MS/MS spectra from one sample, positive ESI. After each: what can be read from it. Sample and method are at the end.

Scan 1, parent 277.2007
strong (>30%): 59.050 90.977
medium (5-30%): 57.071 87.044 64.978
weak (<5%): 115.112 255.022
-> C14H29O5+; most likely C14H28O5 as [M+H]+. No structure assigned. RT = 10.5 min.
Peak assignments: 115.112 C7H15O+; 87.044 C4H7O2+; 59.050 C3H7O+; 57.071 C4H9+

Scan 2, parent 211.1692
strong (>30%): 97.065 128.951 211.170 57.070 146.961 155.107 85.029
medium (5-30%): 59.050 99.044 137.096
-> C13H23O2+; most likely C13H22O2 as [M+H]+. No structure assigned. RT = 10.5 min.
Peak assignments: 211.170 C13H23O2+ (precursor); 155.107 C9H15O2+; 137.096 C9H13O+; 99.044 C5H7O2+; 97.065 C6H9O+; 85.029 C4H5O2+; 59.050 C3H7O+; 57.070 C4H9+

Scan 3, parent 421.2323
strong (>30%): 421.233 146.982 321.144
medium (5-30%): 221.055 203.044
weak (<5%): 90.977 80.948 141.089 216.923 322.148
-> C18H39NaO7P+; most likely C18H39O7P as [M+Na]+. No structure assigned. RT = 10.6 min.
Peak assignments: 421.233 C18H39NaO7P+ (precursor); 321.144 C12H27NaO6P+; 221.055 C6H15NaO5P+; 203.044 C6H13NaO4P+; 146.982 C2H5NaO4P+; 141.089 C6H14NaO2+

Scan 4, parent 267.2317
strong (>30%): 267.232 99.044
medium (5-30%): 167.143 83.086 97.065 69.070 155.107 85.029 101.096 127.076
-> The ion is C17H31O2+. RT = 10.7 min.
Peak assignments: 267.232 C17H31O2+ (precursor); 167.143 C11H19O+; 155.107 C9H15O2+; 127.076 C7H11O2+; 101.096 C6H13O+; 99.044 C5H7O2+; 97.065 C6H9O+; 85.029 C4H5O2+; 83.086 C6H11+; 69.070 C5H9+

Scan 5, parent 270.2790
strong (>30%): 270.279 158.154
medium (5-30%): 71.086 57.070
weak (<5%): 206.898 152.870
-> C17H36NO+; most likely C17H35NO as [M+H]+. No structure assigned. RT = 10.8 min.
Peak assignments: 270.279 C17H36NO+ (precursor); 158.154 C9H20NO+; 71.086 C5H11+; 57.070 C4H9+
Chance of each structure for C17H35NO [M+H]+: N,N-bis(2-ethylhexyl)formamide, CCCCC(CC)CN(C=O)CC(CC)CCCC 15%; N,N-dioctylformamide, CCCCCCCCN(C=O)CCCCCCCC 6%; N-octylnonanamide, CCCCCCCCNC(=O)CCCCCCCC 4%; not listed 75%

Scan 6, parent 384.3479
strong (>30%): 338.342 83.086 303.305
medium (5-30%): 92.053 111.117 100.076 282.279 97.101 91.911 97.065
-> C23H46NO3+; most likely C23H45NO3 as [M+H]+. No structure assigned. RT = 10.8 min.
Peak assignments: 338.342 C22H44NO+; 303.305 C22H39+; 282.279 C18H36NO+; 111.117 C8H15+; 100.076 C5H10NO+; 97.101 C7H13+; 97.065 C6H9O+; 83.086 C6H11+
Chance of each structure for C23H45NO3 [M+H]+: 23-amino-23-oxotricosanoic acid, NC(=O)CCCCCCCCCCCCCCCCCCCCCC(=O)O 30%; not listed 70%

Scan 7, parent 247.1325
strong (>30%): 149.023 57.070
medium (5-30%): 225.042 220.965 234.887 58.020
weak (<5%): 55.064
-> The ion is C15H19O3+. RT = 10.8 min.
Peak assignments: 149.023 C8H5O3+; 57.070 C4H9+

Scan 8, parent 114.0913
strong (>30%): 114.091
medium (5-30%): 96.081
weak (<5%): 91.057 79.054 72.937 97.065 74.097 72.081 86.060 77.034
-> The ion is C6H12NO+. RT = 10.9 min.
Peak assignments: 114.091 C6H12NO+ (precursor); 97.065 C6H9O+; 96.081 C6H10N+; 86.060 C4H8NO+; 79.054 C6H7+; 72.081 C4H10N+
Chance of each structure: Aminocaproic acid, NCCCCCC(=O)O as [M+H-H2O]+ 26%; Caprolactam, OC1=NCCCCC1 as [M+H]+ 5%; not listed 69%

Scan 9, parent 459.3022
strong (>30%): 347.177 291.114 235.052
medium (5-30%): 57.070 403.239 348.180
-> C28H44O3P+; most likely C28H43O3P as [M+H]+. No structure assigned. RT = 11.0 min.
Peak assignments: 403.239 C24H36O3P+; 347.177 C20H28O3P+; 291.114 C16H20O3P+; 235.052 C12H12O3P+; 57.070 C4H9+
Chance of each structure for C28H43O3P [M+H]+: bis(2,4-ditert-butylphenyl) hydrogen phosphite, CC(C)(C)c1ccc(OP(O)Oc2ccc(C(C)(C)C)cc2C(C)(C)C)c(C(C)(C)C)c1 31%; bis(3,5-ditert-butylphenyl) hydrogen phosphite, CC(C)(C)c1cc(OP(O)Oc2cc(C(C)(C)C)cc(C(C)(C)C)c2)cc(C(C)(C)C)c1 3%; bis(3,4-ditert-butylphenyl) hydrogen phosphite, CC(C)(C)c1ccc(OP(O)Oc2ccc(C(C)(C)C)c(C(C)(C)C)c2)cc1C(C)(C)C 3%; not listed 63%

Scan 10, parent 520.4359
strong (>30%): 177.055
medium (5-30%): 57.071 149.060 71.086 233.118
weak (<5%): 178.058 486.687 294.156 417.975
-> C32H58NO4+; most likely C32H54O4 as [M+NH4]+. No structure assigned. RT = 11.6 min.
Peak assignments: 233.118 C14H17O3+; 177.055 C10H9O3+; 149.060 C9H9O2+; 71.086 C5H11+; 57.071 C4H9+

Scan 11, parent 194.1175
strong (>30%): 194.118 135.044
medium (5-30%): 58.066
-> C11H16NO2+; most likely C11H15NO2 as [M+H]+. No structure assigned. RT = 12.0 min.
Peak assignments: 194.118 C11H16NO2+ (precursor); 135.044 C8H7O2+; 58.066 C3H8N+
Chance of each structure for C11H15NO2 [M+H]+: 1,3-Benzodioxolylbutanamine, CCC(N)Cc1ccc2c(c1)OCO2 18%; 3-[[ethyl(methyl)amino]methyl]benzoic acid, CCN(C)Cc1cccc(C(=O)O)c1 6%; not listed 76%

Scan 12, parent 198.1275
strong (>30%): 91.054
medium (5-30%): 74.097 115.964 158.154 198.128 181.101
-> The ion is C14H16N+. RT = 12.3 min.
Peak assignments: 198.128 C14H16N+ (precursor); 181.101 C14H13+; 91.054 C7H7+

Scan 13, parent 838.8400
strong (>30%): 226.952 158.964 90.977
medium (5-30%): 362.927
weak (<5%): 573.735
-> No confident match or formula. RT = 13.6 min

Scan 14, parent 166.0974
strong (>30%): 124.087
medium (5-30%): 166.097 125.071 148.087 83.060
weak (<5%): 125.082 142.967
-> The ion is C8H12N3O+. RT = 13.8 min.
Peak assignments: 166.097 C8H12N3O+ (precursor); 148.087 C8H10N3+; 125.071 C6H9N2O+; 124.087 C6H10N3+; 83.060 C4H7N2+

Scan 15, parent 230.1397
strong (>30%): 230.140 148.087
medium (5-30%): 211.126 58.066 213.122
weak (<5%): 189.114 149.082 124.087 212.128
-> C12H16N5+; most likely C12H15N5 as [M+H]+. No structure assigned. RT = 13.8 min.
Peak assignments: 230.140 C12H16N5+ (precursor); 189.114 C10H13N4+; 149.082 C7H9N4+; 148.087 C8H10N3+; 124.087 C6H10N3+; 58.066 C3H8N+
Chance of each structure for C12H15N5 [M+H]+: Cc1cc(Nc2cc(C)nc(C)n2)nc(C)n1 19%; Cc1cc(Nc2nc(C)cc(C)n2)nc(C)n1 (in silico) 6%; Cc1cc(C)nc(Nc2nc(C)cc(C)n2)n1 5%; Cc1cc(C)nc(Cc2nc(C)nc(C)n2)n1 3%; not listed 67%

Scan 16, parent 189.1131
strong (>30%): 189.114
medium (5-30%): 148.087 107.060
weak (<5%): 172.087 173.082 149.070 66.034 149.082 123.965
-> The ion is C10H13N4+. Possibly formed in the source. RT = 13.8 min.
Peak assignments: 189.114 C10H13N4+ (precursor); 173.082 C9H9N4+; 172.087 C10H10N3+; 149.082 C7H9N4+; 148.087 C8H10N3+; 107.060 C6H7N2+; 66.034 C4H4N+

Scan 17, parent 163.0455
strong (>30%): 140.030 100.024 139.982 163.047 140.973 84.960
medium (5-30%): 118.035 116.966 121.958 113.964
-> Unassigned. RT = 14.4 min

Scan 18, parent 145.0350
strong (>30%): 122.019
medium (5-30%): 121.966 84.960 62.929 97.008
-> No annotation. RT = 14.5 min

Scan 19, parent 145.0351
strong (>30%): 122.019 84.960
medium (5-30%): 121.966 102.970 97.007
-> Not annotated. RT = 15.1 min

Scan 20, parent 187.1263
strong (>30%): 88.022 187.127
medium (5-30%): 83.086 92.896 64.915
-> C9H19N2S+; most likely C9H18N2S as [M+H]+. No structure assigned. RT = 16.0 min.
Peak assignments: 187.127 C9H19N2S+ (precursor); 88.022 C3H6NS+; 83.086 C6H11+
Chance of each structure for C9H18N2S [M+H]+: 3-cyclohexyl-1,1-dimethylthiourea, CN(C)C(=S)NC1CCCCC1 18%; 1-cyclohexyl-3-ethylthiourea, CCNC(=S)NC1CCCCC1 4%; not listed 78%

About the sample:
Mass spectrometer: Q Exactive
Run type: blank
Dataset: ONR Primary - Rat - fecal
MassIVE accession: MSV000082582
